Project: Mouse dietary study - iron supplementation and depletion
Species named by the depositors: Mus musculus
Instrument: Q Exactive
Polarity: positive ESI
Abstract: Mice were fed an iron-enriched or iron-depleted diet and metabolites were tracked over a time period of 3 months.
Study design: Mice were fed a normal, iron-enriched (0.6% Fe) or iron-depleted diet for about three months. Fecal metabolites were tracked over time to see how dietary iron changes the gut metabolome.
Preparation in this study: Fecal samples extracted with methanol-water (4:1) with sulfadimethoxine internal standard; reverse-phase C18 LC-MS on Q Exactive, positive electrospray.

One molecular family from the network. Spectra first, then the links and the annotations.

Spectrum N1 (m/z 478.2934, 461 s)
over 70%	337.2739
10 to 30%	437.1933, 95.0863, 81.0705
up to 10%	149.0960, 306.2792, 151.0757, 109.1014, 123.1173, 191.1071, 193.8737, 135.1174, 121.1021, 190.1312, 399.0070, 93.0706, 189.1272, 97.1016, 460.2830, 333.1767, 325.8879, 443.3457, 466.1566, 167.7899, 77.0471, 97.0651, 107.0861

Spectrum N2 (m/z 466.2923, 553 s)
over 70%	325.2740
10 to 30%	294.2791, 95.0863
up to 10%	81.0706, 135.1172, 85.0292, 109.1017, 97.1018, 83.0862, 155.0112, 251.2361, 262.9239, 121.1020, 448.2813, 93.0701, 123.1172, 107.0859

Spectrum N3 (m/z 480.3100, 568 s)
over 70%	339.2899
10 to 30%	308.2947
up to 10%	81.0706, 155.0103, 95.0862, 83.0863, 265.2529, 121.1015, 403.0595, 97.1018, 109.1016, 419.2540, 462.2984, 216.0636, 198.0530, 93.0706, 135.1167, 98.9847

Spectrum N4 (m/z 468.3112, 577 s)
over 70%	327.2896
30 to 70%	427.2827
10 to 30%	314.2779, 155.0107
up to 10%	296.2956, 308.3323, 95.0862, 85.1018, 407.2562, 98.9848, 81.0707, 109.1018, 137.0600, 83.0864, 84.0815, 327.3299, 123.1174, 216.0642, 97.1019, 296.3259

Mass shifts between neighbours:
N3 = N2 +CH2 (14.0177)
N3 = N4 +C (11.9987)
N3 = N1 +H2 (2.0166)

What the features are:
N3: Fragments are those of a lysophosphatidylethanolamine. Mass fits LPE 18:1, C23H46NO7P, as [M+H]+.
N2: [M+H]+ of LPE 17:1, C22H44NO7P (rule-based lipid annotation). Double-bond position and branching are not determined.
N4: Composition C22H47NO7P+; not identified further.
N1: Level 3: LPE 18:2 | C23H44NO7P | [M+H]+.
